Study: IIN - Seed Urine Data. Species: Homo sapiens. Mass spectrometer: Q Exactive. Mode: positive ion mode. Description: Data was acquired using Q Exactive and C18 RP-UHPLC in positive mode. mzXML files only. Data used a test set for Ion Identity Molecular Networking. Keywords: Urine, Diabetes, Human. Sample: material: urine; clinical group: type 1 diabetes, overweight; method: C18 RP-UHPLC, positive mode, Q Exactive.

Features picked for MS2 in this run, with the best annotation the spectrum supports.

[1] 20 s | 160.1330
strong (>30%): 60.081 [C3H10N+] 101.060 [C5H9O2+ loss of C3H9N] 160.133 [C8H18NO2+ (precursor)]
medium (5-30%): 55.055 [C4H7+] 83.049 [C5H7O+ loss of C3H11NO] 96.081 [C6H10N+ loss of C2H8O2] 100.076 [C5H10NO+ loss of C3H8O] 142.086
weak (<5%): 87.044 [C4H7O2+ loss of C4H11N] 125.060
Identity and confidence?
Ion formula C8H18NO2+; adduct and structure open. (p = 1.00)

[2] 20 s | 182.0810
strong (>30%): 123.044 [C7H7O2+ loss of C2H5NO] 136.076 [C8H10NO+ loss of CH2O2] 165.054 [C9H9O3+ loss of NH3]
medium (5-30%): 91.054 [C7H7+ loss of C2H5NO3] 119.049 [C8H7O+ loss of CH5NO2] 147.044 [C9H7O2+ loss of H2O + NH3]
weak (<5%): 95.049 [C6H7O+ loss of C3H5NO2] 137.079 182.080 [C9H12NO3+ (precursor)]
Annotation?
Neutral formula C9H11NO3 ([M+H]+); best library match Tyrosine, SMILES c1cc(CC(N)C(=O)O)ccc1O.

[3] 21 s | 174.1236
strong (>30%): 174.124 [C7H16N3O2+ (precursor)]
medium (5-30%): 57.045 [C2H5N2+] 70.065 [C4H8N+] 71.061 [C3H7N2+] 86.060 [C4H8NO+ loss of C3H8N2O] 87.044 [C4H7O2+ loss of C3H9N3] 104.070 [C4H10NO2+ loss of C3H6N2] 114.055 [C5H8NO2+ loss of C2H8N2] 116.070 [C5H10NO2+ loss of C2H6N2]
weak (<5%): 84.081 [C5H10N+ loss of C2H6N2O2]
What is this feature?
Ion C7H16N3O2+, likely [M+H]+ of C7H15N3O2; structure open. (p = 0.95).
Structure candidates for C7H15N3O2 [M+H]+, most likely first: CN=C(NC)NCCCC(=O)O (in silico) (22%); other (78%)

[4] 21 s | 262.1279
strong (>30%): 85.028 [C4H5O2+] 262.129 [C11H20NO6+ (precursor)]
medium (5-30%): 60.081 [C3H10N+] 114.066 132.065 [C5H10NO3+] 136.076 [C8H10NO+] 144.102 [C7H14NO2+] 145.049 [C6H9O4+]
weak (<5%): 103.039 [C4H7O3+] 216.032
Which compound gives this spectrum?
Level 3: CAR 4:1;O2 | C11H19NO6 | [M+H]+.

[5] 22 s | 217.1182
strong (>30%): 70.065 [C4H8N+] 85.028 [C4H5O2+] 112.076 [C6H10NO+]
medium (5-30%): 72.081 [C4H10N+] 84.081 [C5H10N+] 115.086 [C5H11N2O+] 116.070 [C5H10NO2+] 157.097 [C7H13N2O2+ loss of C2H4O2] 158.081 [C7H12NO3+ loss of C2H5NO] 175.107 [C7H15N2O3+ loss of C2H2O]
What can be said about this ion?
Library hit: 2,5-Bis(acetylamino)pentanoic acid; C9H16N2O4; [M+H]+; O=C(C)NCCCC(NC(C)=O)C(=O)O.

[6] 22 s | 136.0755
strong (>30%): 91.054 [C7H7+ loss of CH3NO] 119.049 [C8H7O+ loss of NH3] 136.076 [C8H10NO+ (precursor)]
medium (5-30%): 55.055 [C4H7+ loss of C4H3NO] 65.006 92.049 [C6H6N+ loss of C2H4O] 94.065 [C6H8N+ loss of C2H2O] 108.044 [C6H6NO+ loss of C2H4] 120.081
weak (<5%): 94.040
Annotation?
Ion formula C8H10NO+; adduct and structure open. May be an in-source fragment. (p = 1.00)

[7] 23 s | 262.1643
strong (>30%): 85.028 [C4H5O2+] 262.164 [C12H24NO5+ (precursor)]
medium (5-30%): 60.081 [C3H10N+] 145.049 [C6H9O4+]
weak (<5%): 59.050 144.102 [C7H14NO2+] 185.081
What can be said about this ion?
CAR 5:0;O, C12H23NO5, [M+H]+; acylcarnitine by its class-specific fragments. The places of the oxygens and of any double bond are not determined.

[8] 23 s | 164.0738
strong (>30%): 119.016 [C4H7O2S+ loss of C2H7N] 147.047 [C6H11O2S+ loss of NH3]
medium (5-30%): 61.011 [C2H5S+] 87.044 [C4H7O2+ loss of C2H7NS] 100.076 [C5H10NO+ loss of CH4OS] 101.005 [C4H5OS+ loss of C2H9NO] 123.044
weak (<5%): 148.051
Which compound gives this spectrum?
Ion formula C6H14NO2S+; adduct and structure open. (p = 1.00)

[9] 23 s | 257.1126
strong (>30%): 125.071 [C6H9N2O+] 240.087 [C11H14NO5+ loss of NH3] 257.113 [C11H17N2O5+ (precursor)]
medium (5-30%): 82.065 [C5H8N+] 108.044 [C6H6NO+] 112.050 114.066 149.023 [C8H5O3+]
weak (<5%): 97.028 [C5H5O2+] 196.072
Best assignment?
Ion C11H17N2O5+, likely [M+H]+ of C11H16N2O5; structure open. (p = 0.81).
Structure candidates for C11H16N2O5 [M+H]+, most likely first: 1-(beta-Ribofuranosyl)-1,4-dihydronicotinamide, NC(=O)C1=CN(C2OC(CO)C(O)C2O)C=CC1 (45%); other (55%)

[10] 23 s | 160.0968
strong (>30%): 98.060 [C5H8NO+ loss of C2H6O2] 101.060 [C5H9O2+ loss of C2H5NO] 142.086 [C7H12NO2+ loss of H2O] 160.096 [C7H14NO3+ (precursor)]
medium (5-30%): 70.065 [C4H8N+ loss of C3H6O3] 86.060 [C4H8NO+ loss of C3H6O2] 98.096 [C6H12N+ loss of CH2O3] 100.076 [C5H10NO+ loss of C2H4O2] 114.128 124.076 [C7H10NO+ loss of 2 H2O]
Identity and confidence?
Ion formula C7H14NO3+; adduct and structure open. (p = 1.00)

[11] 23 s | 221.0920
strong (>30%): 88.039 [C3H6NO2+] 130.050 [C5H8NO3+ loss of C6H5N] 130.065 [C9H8N+ loss of C2H5NO3] 145.049 157.076 [C10H9N2+ loss of CH2O2 + H2O] 158.060 [C10H8NO+ loss of CH5NO2] 175.086 [C10H11N2O+ loss of CH2O2] 203.081 [C11H11N2O2+ loss of H2O]
medium (5-30%): 84.044 [C4H6NO+] 85.028 [C4H5O2+]
Which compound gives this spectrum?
Ion C11H13N2O3+, likely [M+H]+ of C11H12N2O3; structure open. (p = 0.98).
Structure candidates for C11H12N2O3 [M+H]+, most likely first: Oxindolylalanine, NC(CC1C(=O)Nc2ccccc21)C(=O)O (33%); O=C(O)C1CC2(O)c3ccccc3NC2N1 (12%); O=CC1CC2(O)c3ccccc3NC2(O)N1 (5%); other (50%)

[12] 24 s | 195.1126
strong (>30%): 113.060 [C6H9O2+ loss of C4H6N2] 121.039 [C6H5N2O+ loss of C4H10O] 125.070 [C6H9N2O+ loss of C4H6O] 195.112 [C10H15N2O2+ (precursor)]
medium (5-30%): 81.034 [C5H5O+] 121.028 [C7H5O2+ loss of C3H10N2] 125.023 153.054 153.065 [C7H9N2O2+ loss of C3H6] 177.102 [C10H13N2O+ loss of H2O]
Identity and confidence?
Ion formula C10H15N2O2+; adduct and structure open. (p = 1.00)

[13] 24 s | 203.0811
strong (>30%): 85.028 [C4H5O2+] 157.076 [C10H9N2+ loss of CH2O2] 203.081 [C11H11N2O2+ (precursor)]
medium (5-30%): 70.065 86.096 88.087 100.076 116.070 130.065 [C9H8N+ loss of C2H3NO2] 144.065
What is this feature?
Ion formula C11H11N2O2+; adduct and structure open. (p = 0.99)

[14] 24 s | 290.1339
strong (>30%): 72.081 [C4H10N+] 118.086 [C5H12NO2+] 127.050 [C5H7N2O2+] 129.102 [C6H13N2O+] 145.061 [C5H9N2O3+] 173.056 [C6H9N2O4+] 226.119 [C10H16N3O3+ loss of CH2O2 + H2O]
medium (5-30%): 70.029 [C3H4NO+] 85.028 [C4H5O2+] 175.107 [C7H15N2O3+]
Identity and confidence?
Ion C11H20N3O6+, likely [M+H]+ of C11H19N3O6; structure open. (p = 0.99).
Structure candidates for C11H19N3O6 [M+H]+, most likely first: Asp-Gly-Val, CC(C)C(NC(=O)CNC(=O)C(N)CC(=O)O)C(=O)O (8%); CC(C)C(NC(=O)CNC(=O)CC(N)C(=O)O)C(=O)O (in silico) (3%); other (89%)

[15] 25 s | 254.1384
strong (>30%): 60.081 [C3H10N+] 149.060 [C9H9O2+] 153.054 [C8H9O3+] 195.065 [C10H11O4+ loss of C3H9N] 195.113 254.138 [C13H20NO4+ (precursor)]
medium (5-30%): 85.028 [C4H5O2+] 125.060 [C7H9O2+] 177.054 [C10H9O3+ loss of C3H11NO] 194.129
Identity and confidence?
Ion formula C13H20NO4+; adduct and structure open. (p = 0.99)

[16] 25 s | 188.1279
strong (>30%): 142.123 [C8H16NO+ loss of CH2O2] 147.025
medium (5-30%): 84.081 [C5H10N+] 86.060 [C4H8NO+] 100.076 [C5H10NO+ loss of C4H8O2] 119.030 161.052 165.036 170.081 188.128 [C9H18NO3+ (precursor)]
Best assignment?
Ion C9H18NO3+, likely [M+H]+ of C9H17NO3; structure open. (p = 0.97)

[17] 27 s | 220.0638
strong (>30%): 88.039 [C3H6NO2+] 130.050 [C5H8NO3+ loss of C3H6OS]
medium (5-30%): 84.044 [C4H6NO+] 112.039 [C5H6NO2+] 158.060 175.086
weak (<5%): 56.050 85.028 [C4H5O2+] 157.076 203.081
Best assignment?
Ion C8H14NO4S+, likely [M+H]+ of C8H13NO4S; structure open. (p = 0.99).
Structure candidates for C8H13NO4S [M+H]+, most likely first: N-acetyl-S-(1Z)-propenyl-cysteine-sulfoxide, CC=CS(=O)CC(NC(C)=O)C(=O)O (19%); other (81%)

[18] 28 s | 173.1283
strong (>30%): 114.091 [C6H12NO+ loss of C2H5NO] 131.118 [C6H15N2O+ loss of C2H2O]
medium (5-30%): 61.040 70.065 [C4H8N+] 72.081 [C4H10N+] 86.096 [C5H12N+ loss of C3H5NO2] 112.076 [C6H10NO+ loss of C2H7NO] 116.070 [C5H10NO2+ loss of C3H7N] 156.102 [C8H14NO2+ loss of NH3] 173.128 [C8H17N2O2+ (precursor)]
Which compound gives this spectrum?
Ion C8H17N2O2+, likely [M+H]+ of C8H16N2O2; structure open. Class: Carboxylic acids and derivatives. (p = 0.94)

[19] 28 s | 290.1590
strong (>30%): 85.028 [C4H5O2+] 111.044 [C6H7O2+] 129.054 [C6H9O3+] 290.159 [C13H24NO6+ (precursor)]
medium (5-30%): 60.081 [C3H10N+] 87.044 101.060 [C5H9O2+] 147.065 213.076 [C10H13O5+ loss of C3H11NO] 231.086 [C10H15O6+ loss of C3H9N]
Annotation?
Lipid CAR 6:1;O2 (C13H23NO6, [M+H]+), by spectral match.

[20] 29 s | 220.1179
strong (>30%): 90.055 [C3H8NO2+]
medium (5-30%): 72.045 [C3H6NO+] 88.039 98.024 [C4H4NO2+] 116.034 [C4H6NO3+ (piece *C(=O)NCCC(=O)O)] 124.076 [C7H10NO+ loss of C2H8O4] 175.087 184.097 [C9H14NO3+ loss of 2 H2O] 202.107 [C9H16NO4+ loss of H2O] 220.118 [C9H18NO5+ (precursor)]
Identity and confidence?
C9H17NO5, seen as [M+H]+. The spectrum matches pantothenic acid, CC(C)(CO)C(O)C(=O)NCCC(=O)O (MSI level 2).

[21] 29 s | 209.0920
strong (>30%): 94.065 [C6H8N+ (piece *c1ccccc1N)] 136.076 [C8H10NO+ (piece *CC(=O)c1ccccc1N)] 146.060 [C9H8NO+ loss of CH5NO2] 150.055 [C8H8NO2+ loss of C2H5NO] 174.055 [C10H8NO2+ loss of H2O + NH3] 192.065 [C10H10NO3+ loss of NH3]
medium (5-30%): 74.024 [C2H4NO2+] 118.065 [C8H8N+ loss of C2H5NO3] 120.044 [C7H6NO+ (piece *C(=O)c1ccccc1N)] 148.112
Best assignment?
[M+H]+ of Kynurenine (C10H12N2O3); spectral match. Nc1ccccc1C(=O)CC(N)C(=O)O

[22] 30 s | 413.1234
strong (>30%): 136.062 [C5H6N5+]
medium (5-30%): 97.028 [C5H5O2+] 120.081 [C8H10N+] 130.050 [C5H8NO3+] 162.022 [C5H8NO3S+] 166.086 [C9H12NO2+]
weak (<5%): 114.066 [C4H8N3O+] 122.027 [C3H8NO2S+] 164.037 [C5H10NO3S+] 200.037 [C8H10NO3S+]
What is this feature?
Ion C15H21N6O6S+, likely [M+H]+ of C15H20N6O6S; structure open. (p = 0.99).
Structure candidates for C15H20N6O6S [M+H]+, most likely first: CC(=O)NC(CSCC1OC(n2cnc3c(N)ncnc32)C(O)C1O)C(=O)O (in silico) (22%); other (78%)

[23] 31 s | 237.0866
strong (>30%): 94.065 [C6H8N+] 136.076 [C8H10NO+] 144.065 146.060 [C9H8NO+ loss of C2H5NO3] 150.055 [C8H8NO2+ loss of C3H5NO2] 159.065 174.055 [C10H8NO2+ loss of CH5NO2] 192.065 [C10H10NO3+ loss of CH3NO] 202.050 [C11H8NO3+ loss of H2O + NH3]
medium (5-30%): 113.060
Identity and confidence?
Level 3: C11H12N2O4 | [M+H]+ | Formylkynurenine or isomer | NC(CC(=O)c1ccccc1NC=O)C(=O)O

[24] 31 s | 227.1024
strong (>30%): 70.065 [C4H8N+ pyrrolinium (proline/pyrrolidine immonium)] 84.044 [C4H6NO+ (piece *C1CCC(=O)N1)] 116.070 [C5H10NO2+]
medium (5-30%): 84.081 [C5H10N+] 114.066 181.097 [C9H13N2O2+ loss of CH2O2] 209.092 [C10H13N2O3+ loss of H2O] 227.103 [C10H15N2O4+ (precursor)]
Identity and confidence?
[M+H]+ of PyroGlu-Pro (C10H14N2O4); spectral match. O=C1CCC(C(=O)N2CCCC2C(=O)O)N1

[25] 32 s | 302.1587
strong (>30%): 85.028 [C4H5O2+] 113.060 [C6H9O2+] 197.081 [C10H13O4+] 302.159 [C14H24NO6+ (precursor)]
medium (5-30%): 60.081 [C3H10N+] 71.049 [C4H7O+] 141.054 [C7H9O3+] 159.065 [C7H11O4+] 225.076 [C11H13O5+ loss of C3H11NO] 243.086 [C11H15O6+ loss of C3H9N]
What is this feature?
Level 3: CAR 7:2;O2 | C14H23NO6 | [M+H]+.

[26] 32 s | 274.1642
strong (>30%): 85.028 [C4H5O2+] 113.060 [C6H9O2+] 274.164 [C13H24NO5+ (precursor)]
medium (5-30%): 60.081 [C3H10N+] 71.049 [C4H7O+] 85.065 [C5H9O+] 114.066 131.070 [C6H11O3+] 144.102 [C7H14NO2+] 215.091 [C10H15O5+ loss of C3H9N]
Annotation?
Level 3: CAR 6:1;O | C13H23NO5 | [M+H]+.

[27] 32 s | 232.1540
strong (>30%): 85.028 [C4H5O2+]
medium (5-30%): 60.081 [C3H10N+] 173.081 [C8H13O4+ loss of C3H9N] 232.154 [C11H22NO4+ (precursor)]
Identity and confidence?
[M+H]+ of CAR 4:0, C11H21NO4; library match, given at the level the spectrum supports. The spectrum gives chain length, not branching or attachment site.

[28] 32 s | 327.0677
strong (>30%): 151.037 [C6H8NaO3+] 194.103
medium (5-30%): 61.040 114.066 152.071 194.067 195.107 199.021 [C6H8NaO6+] 327.068 [C12H16NaO9+ (precursor)]
weak (<5%): 310.128
Identity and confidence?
Ion C12H16NaO9+, likely [M+Na]+ of C12H16O9; structure open. (p = 0.97).
Structure candidates for C12H16O9 [M+Na]+, most likely first: CC1=C(OC2OC(C(=O)O)C(O)C(O)C2O)C(=O)C(C)O1 (in silico) (11%); other (89%)

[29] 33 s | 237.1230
strong (>30%): 84.081 [C5H10N+] 108.044 [C6H6NO+] 148.112 [C10H14N+ loss of C2H3NO3] 192.102 [C11H14NO2+ loss of CH3NO]
medium (5-30%): 130.086 [C6H12NO2+] 136.076 [C8H10NO+] 146.060 [C9H8NO+ loss of C3H9NO2] 146.096 [C10H12N+ loss of C2H5NO3] 175.123 [C11H15N2+ loss of CH2O3] 237.123 [C12H17N2O3+ (precursor)]
What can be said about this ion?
Ion formula C12H17N2O3+; adduct and structure open. (p = 0.97)

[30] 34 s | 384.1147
strong (>30%): 252.072 [C9H10N5O4+ (piece *n1cnc2c(NC(CC(=O)O)C(=O)O)ncnc21)]
medium (5-30%): 136.062 [C5H6N5+ protonated adenine] 162.077 [C7H8N5+] 192.051 [C7H6N5O2+] 206.067 [C8H8N5O2+] 234.062 [C9H8N5O3+] 253.074 384.115 [C14H18N5O8+ (precursor)]
weak (<5%): 188.056 [C8H6N5O+]
Which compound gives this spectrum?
[M+H]+ of S-N6-succinyladenosine (C14H17N5O8); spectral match. O=C(O)CC(Nc1ncnc2c1ncn2C1OC(CO)C(O)C1O)C(=O)O
